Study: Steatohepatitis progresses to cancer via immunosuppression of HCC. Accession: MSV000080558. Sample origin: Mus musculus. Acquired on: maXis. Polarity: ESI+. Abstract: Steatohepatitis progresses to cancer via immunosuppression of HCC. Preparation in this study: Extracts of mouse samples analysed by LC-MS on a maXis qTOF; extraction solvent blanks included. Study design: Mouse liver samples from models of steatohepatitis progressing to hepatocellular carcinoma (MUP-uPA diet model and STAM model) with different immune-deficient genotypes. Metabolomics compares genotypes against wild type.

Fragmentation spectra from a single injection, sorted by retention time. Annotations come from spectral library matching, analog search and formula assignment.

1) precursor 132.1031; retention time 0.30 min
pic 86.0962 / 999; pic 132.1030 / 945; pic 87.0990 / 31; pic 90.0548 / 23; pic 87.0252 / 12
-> Ion C6H14NO2+, likely [M+H]+ of C6H13NO2; structure open. Confidence 0.99.
Possible structures for C6H13NO2 [M+H]+ (probability): 2-(propylamino)propanoic acid, CCCNC(C)C(=O)O (0.05); Leucine, CC(C)CC(N)C(=O)O (0.05); something else (0.90)

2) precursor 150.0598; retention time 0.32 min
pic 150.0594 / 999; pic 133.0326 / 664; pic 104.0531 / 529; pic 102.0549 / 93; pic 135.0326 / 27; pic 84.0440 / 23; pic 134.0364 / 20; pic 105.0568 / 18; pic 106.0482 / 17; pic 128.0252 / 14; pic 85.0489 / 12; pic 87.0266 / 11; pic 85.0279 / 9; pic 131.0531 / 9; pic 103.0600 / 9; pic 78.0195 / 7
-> Methionine, CSCCC(N)C(=O)O; C5H11NO2S, [M+H]+. No standard was run. Likely class: Carboxylic acids and derivatives. Confidence 0.91.
Possible structures for C5H11NO2S [M+H]+ (probability): Methionine, CSCCC(N)C(=O)O (0.91); something else (0.09)

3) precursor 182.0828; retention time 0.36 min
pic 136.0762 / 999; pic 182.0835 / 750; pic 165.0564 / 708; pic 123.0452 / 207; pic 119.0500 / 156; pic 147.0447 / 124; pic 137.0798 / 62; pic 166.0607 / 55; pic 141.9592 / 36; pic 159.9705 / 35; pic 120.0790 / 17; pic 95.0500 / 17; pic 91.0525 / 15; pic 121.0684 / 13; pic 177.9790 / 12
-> [M+H]+, C9H11NO3, NC(Cc1ccc(O)cc1)C(=O)O, Tyrosine [level 2]

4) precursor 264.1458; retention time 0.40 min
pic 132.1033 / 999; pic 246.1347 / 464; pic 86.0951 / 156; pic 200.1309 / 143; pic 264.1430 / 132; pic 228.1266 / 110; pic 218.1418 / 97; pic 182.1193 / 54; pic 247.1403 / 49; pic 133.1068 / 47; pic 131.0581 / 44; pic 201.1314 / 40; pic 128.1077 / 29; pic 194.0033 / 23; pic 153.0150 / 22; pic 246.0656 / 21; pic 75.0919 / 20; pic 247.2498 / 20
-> Ion C11H22NO6+, likely [M+H]+ of C11H21NO6; structure open. Likely class: Carboxylic acids and derivatives. Confidence 0.96.
Possible structures for C11H21NO6 [M+H]+ (probability): CC(C)CC(NCC(=O)C(O)C(O)CO)C(=O)O (0.08); CC(C)CC(NC1OC(CO)C(O)C1O)C(=O)O (in silico) (0.03); CC(C)CC(NC(=O)CC(O)C(O)CO)C(=O)O (in silico) (0.03); something else (0.86)

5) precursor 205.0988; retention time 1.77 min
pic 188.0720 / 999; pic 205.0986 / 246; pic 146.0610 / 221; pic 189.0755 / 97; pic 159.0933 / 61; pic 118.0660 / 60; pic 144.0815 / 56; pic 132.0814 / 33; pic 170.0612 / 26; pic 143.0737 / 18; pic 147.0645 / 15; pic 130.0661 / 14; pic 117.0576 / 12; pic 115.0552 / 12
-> [M+H]+ of Tryptophan (C11H12N2O2); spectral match. NC(Cc1c[nH]c2ccccc12)C(=O)O Alternative with the same formula: O=C(O)CNCc1c[nH]c2ccccc12.

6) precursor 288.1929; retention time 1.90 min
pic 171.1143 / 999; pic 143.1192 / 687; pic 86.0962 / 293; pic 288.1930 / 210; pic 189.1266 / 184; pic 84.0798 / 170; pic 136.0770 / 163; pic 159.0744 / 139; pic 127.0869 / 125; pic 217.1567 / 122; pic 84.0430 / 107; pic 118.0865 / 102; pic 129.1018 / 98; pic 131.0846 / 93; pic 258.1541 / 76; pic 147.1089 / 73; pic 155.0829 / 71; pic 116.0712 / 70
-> Ion C13H26N3O4+, likely [M+H]+ of C13H25N3O4; structure open. Confidence 0.95.
Possible structures for C13H25N3O4 [M+H]+ (probability): Gly-Leu-Val, CC(C)CC(NC(=O)CN)C(=O)NC(C(=O)O)C(C)C (0.06); Gly-Ile-Val, CCC(C)C(NC(=O)CN)C(=O)NC(C(=O)O)C(C)C (0.04); something else (0.90)

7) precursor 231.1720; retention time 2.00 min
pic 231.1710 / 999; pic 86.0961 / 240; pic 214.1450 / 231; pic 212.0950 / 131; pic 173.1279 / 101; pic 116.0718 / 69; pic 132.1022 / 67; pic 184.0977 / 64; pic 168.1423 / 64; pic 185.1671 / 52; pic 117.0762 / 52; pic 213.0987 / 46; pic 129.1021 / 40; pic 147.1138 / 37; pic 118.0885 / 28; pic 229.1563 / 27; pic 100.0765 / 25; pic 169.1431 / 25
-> Ion C11H23N2O3+, likely [M+H]+ of C11H22N2O3; structure open. Confidence 0.95.
Possible structures for C11H22N2O3 [M+H]+ (probability): 2-(5-aminopentanoylamino)-4-methylpentanoic acid, CC(C)CC(NC(=O)CCCCN)C(=O)O (0.20); something else (0.80)

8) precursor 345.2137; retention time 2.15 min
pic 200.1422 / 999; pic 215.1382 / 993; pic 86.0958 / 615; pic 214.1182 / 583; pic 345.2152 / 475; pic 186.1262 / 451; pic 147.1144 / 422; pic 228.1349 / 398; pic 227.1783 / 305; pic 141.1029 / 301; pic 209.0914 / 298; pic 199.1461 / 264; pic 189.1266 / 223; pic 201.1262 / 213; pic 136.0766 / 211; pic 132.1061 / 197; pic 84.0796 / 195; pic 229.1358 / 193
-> Ion C15H29N4O5+, likely [M+H]+ of C15H28N4O5; structure open. Confidence 0.93.
Possible structures for C15H28N4O5 [M+H]+ (probability): Asn-Val-Ile, CCC(C)C(NC(=O)C(NC(=O)C(N)CC(N)=O)C(C)C)C(=O)O (0.07); Asn-Val-Leu, CC(C)CC(NC(=O)C(NC(=O)C(N)CC(N)=O)C(C)C)C(=O)O (0.05); Asn-Ile-Val, CCC(C)C(NC(=O)C(N)CC(N)=O)C(=O)NC(C(=O)O)C(C)C (0.03); something else (0.85)

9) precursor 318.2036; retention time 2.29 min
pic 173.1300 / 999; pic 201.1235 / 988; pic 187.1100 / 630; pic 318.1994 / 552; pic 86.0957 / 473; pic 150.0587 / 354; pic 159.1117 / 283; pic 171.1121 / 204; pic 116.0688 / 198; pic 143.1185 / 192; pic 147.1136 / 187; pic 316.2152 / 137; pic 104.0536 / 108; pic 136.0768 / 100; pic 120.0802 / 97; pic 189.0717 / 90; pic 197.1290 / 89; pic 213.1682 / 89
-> Ion C14H28N3O5+, likely [M+H]+ of C14H27N3O5; structure open. Likely class: Carboxylic acids and derivatives. Confidence 0.94.

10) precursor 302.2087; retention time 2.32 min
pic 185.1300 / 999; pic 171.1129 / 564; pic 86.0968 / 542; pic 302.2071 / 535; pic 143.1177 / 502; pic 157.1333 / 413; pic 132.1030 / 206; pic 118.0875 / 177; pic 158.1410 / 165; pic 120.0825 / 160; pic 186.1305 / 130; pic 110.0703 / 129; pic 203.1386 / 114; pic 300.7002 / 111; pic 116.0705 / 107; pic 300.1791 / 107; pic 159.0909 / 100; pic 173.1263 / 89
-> Ion C14H28N3O4+, likely [M+H]+ of C14H27N3O4; structure open. Confidence 0.94.
Possible structures for C14H27N3O4 [M+H]+ (probability): Ala-Leu-Val, CC(C)CC(NC(=O)C(C)N)C(=O)NC(C(=O)O)C(C)C (0.17); Ala-Ile-Val, CCC(C)C(NC(=O)C(C)N)C(=O)NC(C(=O)O)C(C)C (0.09); Ala-Val-Leu, CC(C)CC(NC(=O)C(NC(=O)C(C)N)C(C)C)C(=O)O (0.03); something else (0.71)

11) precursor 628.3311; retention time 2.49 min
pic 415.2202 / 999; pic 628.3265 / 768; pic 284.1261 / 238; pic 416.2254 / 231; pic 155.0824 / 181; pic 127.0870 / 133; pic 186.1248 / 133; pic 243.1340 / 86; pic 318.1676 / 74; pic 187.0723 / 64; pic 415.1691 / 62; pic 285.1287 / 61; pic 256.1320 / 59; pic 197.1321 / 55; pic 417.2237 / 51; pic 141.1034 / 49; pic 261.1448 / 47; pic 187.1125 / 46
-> Ion C27H46N7O10+, likely [M+H]+ of C27H45N7O10; structure open. Confidence 0.96.
Possible structures for C27H45N7O10 [M+H]+ (probability): CCC(C)C(NC(=O)C(CCC(=O)O)NC(=O)CNC(=O)C1CCCN1C(=O)C(NC(=O)C(N)CC(N)=O)C(C)C)C(=O)O (in silico) (0.08); CC(C)CC(NC(=O)C(CCC(=O)O)NC(=O)CNC(=O)C1CCCN1C(=O)C(NC(=O)C(N)CC(N)=O)C(C)C)C(=O)O (in silico) (0.03); something else (0.89)

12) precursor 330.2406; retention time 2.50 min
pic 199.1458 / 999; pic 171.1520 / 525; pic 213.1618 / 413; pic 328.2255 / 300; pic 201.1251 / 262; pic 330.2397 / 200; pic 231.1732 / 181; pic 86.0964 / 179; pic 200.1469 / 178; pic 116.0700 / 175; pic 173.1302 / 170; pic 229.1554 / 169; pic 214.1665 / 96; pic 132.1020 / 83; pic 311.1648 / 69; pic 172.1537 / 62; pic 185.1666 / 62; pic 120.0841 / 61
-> Ion C16H32N3O4+, likely [M+H]+ of C16H31N3O4; structure open. Confidence 0.98.

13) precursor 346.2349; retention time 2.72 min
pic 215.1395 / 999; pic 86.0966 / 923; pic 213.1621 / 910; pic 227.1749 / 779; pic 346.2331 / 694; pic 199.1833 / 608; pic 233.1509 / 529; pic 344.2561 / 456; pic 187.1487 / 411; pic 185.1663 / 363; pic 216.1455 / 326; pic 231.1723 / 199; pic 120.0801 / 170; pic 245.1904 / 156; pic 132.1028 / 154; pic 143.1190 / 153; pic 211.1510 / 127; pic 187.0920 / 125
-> Ion C16H32N3O5+, likely [M+H]+ of C16H31N3O5; structure open. Confidence 0.93.

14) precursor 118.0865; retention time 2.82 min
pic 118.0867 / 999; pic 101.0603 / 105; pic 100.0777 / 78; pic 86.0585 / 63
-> Ion formula C5H12NO2+; adduct and structure open. Confidence 0.99.

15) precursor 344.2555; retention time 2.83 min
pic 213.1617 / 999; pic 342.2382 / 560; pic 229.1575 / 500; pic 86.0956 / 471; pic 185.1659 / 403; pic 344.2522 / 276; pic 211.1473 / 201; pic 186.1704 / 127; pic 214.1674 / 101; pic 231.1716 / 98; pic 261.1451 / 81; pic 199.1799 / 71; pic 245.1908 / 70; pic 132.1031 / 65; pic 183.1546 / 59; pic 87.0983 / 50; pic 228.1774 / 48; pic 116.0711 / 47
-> Ion C17H34N3O4+, likely [M+H]+ of C17H33N3O4; structure open. Confidence 0.98.

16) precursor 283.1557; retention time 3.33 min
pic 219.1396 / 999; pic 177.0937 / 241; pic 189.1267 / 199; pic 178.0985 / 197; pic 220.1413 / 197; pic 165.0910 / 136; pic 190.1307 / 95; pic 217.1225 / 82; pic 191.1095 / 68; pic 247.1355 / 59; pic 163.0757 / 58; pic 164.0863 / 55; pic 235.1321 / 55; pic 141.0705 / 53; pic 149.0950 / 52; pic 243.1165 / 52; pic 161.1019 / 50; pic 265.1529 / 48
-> Ion C15H23O5+, likely [M+H]+ of C15H22O5; structure open. Confidence 0.93.

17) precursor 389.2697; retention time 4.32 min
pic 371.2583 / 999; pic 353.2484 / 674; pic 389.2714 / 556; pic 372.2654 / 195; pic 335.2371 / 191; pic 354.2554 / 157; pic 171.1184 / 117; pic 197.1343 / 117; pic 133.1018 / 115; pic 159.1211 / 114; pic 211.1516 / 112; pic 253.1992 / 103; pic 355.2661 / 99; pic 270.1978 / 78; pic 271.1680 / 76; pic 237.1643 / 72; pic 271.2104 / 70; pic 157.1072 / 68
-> Ion formula C24H37O4+; adduct and structure open. Likely class: Steroids and steroid derivatives. Confidence 1.00.

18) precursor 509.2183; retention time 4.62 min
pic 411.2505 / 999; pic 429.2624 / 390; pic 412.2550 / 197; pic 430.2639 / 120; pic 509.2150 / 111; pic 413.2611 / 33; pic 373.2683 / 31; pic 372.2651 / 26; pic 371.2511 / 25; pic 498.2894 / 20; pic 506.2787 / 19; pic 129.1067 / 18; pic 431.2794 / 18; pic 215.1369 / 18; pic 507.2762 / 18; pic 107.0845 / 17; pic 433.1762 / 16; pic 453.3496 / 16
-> Ion C24H38NaO8S+, likely [M+Na]+ of C24H38O8S; structure open. Confidence 0.97.
Possible structures for C24H38O8S [M+Na]+ (probability): CC(CCC(=O)O)C1CCC2C3C(O)CC4CC(OS(=O)(=O)O)CCC4(C)C3CC(=O)C12C (in silico) (0.13); CC(CCC(=O)O)C1CCC2C3C(OS(=O)(=O)O)CC4CC(=O)CCC4(C)C3CC(O)C12C (0.13); CC(CCC(=O)O)C1CCC2C3C(=O)CC4CC(O)CCC4(C)C3CC(OS(=O)(=O)O)C12C (in silico) (0.03); something else (0.71)

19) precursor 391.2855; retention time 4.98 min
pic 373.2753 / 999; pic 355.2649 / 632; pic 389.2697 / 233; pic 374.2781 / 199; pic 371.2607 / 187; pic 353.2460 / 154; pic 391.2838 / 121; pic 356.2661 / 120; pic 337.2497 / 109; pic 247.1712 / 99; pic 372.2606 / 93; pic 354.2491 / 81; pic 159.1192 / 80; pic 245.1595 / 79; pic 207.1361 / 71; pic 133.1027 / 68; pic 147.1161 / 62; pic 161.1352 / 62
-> Ion formula C24H39O4+; adduct and structure open. Confidence 1.00.

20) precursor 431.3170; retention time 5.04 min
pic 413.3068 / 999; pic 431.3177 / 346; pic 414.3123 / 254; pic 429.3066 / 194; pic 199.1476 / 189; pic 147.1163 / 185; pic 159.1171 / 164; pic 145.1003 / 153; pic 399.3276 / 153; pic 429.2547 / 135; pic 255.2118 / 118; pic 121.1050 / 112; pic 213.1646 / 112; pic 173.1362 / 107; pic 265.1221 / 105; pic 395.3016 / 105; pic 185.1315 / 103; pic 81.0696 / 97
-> Ion formula C27H43O4+; adduct and structure open. Confidence 0.97.

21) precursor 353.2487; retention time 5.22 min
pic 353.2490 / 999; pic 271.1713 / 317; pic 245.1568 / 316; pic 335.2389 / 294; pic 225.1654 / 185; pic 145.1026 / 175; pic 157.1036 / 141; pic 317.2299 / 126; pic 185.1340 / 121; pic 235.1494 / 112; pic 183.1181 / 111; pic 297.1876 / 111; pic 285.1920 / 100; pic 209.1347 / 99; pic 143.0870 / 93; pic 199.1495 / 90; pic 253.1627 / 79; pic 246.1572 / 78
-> Ion formula C24H33O2+; adduct and structure open. Likely class: Steroids and steroid derivatives. May be an in-source fragment. Confidence 1.00.

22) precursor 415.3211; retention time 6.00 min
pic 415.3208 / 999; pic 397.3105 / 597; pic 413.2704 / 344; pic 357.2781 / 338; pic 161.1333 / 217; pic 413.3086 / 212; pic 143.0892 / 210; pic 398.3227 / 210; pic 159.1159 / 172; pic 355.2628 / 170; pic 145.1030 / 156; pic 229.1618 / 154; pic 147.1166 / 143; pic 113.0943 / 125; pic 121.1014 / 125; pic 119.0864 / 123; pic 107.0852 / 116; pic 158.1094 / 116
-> Ion formula C27H43O3+; adduct and structure open. Confidence 0.91.

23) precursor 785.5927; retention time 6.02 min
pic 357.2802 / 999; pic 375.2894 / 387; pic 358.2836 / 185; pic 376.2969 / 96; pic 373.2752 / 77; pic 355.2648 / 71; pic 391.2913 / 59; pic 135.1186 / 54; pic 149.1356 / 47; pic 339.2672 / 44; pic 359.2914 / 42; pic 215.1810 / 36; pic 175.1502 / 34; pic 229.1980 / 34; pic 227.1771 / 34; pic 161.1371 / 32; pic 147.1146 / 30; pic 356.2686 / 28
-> Ion formula C48H81O8+; adduct and structure open. Likely class: Steroids and steroid derivatives. Confidence 1.00.

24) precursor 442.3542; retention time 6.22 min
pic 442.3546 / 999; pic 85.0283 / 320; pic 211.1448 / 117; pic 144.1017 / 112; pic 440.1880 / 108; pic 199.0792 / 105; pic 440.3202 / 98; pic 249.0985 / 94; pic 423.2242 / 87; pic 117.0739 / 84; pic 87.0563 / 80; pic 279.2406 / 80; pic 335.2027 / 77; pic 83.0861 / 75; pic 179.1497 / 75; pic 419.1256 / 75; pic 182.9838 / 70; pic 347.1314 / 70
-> Fragments are those of a acylcarnitine. Mass fits CAR 18:1;O, C25H47NO5, as [M+H]+.

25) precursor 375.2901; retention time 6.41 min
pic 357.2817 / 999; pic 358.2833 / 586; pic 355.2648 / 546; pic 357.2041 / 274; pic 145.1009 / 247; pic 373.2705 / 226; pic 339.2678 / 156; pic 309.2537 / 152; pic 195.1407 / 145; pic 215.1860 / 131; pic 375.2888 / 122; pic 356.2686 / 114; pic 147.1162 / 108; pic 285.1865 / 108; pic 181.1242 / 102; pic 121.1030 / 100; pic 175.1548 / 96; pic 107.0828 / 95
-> Ion formula C24H39O3+; adduct and structure open. Confidence 0.93.

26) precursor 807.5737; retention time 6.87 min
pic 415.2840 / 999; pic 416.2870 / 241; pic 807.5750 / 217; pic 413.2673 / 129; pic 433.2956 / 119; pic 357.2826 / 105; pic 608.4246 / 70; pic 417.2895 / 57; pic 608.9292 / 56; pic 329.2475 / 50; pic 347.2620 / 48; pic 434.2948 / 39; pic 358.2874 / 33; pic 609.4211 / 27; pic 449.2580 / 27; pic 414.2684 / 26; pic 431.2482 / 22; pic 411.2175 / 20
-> Ion formula C48H80NaO8+; adduct and structure open. Confidence 1.00.

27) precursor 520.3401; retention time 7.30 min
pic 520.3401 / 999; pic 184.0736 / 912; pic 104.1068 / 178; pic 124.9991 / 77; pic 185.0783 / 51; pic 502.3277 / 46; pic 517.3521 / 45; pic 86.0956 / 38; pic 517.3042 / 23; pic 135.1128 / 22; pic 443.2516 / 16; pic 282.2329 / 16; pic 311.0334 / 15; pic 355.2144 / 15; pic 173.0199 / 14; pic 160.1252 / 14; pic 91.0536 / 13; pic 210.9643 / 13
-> Lipid: LPC 18:2 (C26H50NO7P, [M+H]+).

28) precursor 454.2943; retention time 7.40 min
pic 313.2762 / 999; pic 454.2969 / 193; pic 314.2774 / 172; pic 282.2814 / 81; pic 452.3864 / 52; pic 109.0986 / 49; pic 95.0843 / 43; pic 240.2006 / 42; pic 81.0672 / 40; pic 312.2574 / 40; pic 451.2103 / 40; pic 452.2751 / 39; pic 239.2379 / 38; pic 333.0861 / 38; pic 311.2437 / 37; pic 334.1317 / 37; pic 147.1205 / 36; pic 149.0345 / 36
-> LPE 16:0, C21H44NO7P, [M+H]+; lysophosphatidylethanolamine by its class-specific fragments.

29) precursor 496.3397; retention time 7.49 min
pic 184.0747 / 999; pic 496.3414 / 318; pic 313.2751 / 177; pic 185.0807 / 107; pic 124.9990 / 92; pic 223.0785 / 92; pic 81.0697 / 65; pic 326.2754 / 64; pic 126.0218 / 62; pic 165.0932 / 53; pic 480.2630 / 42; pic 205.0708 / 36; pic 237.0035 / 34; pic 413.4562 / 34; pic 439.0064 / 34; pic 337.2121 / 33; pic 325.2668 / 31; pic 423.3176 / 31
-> Ion formula C24H51NO7P+; adduct and structure open. Confidence 1.00.
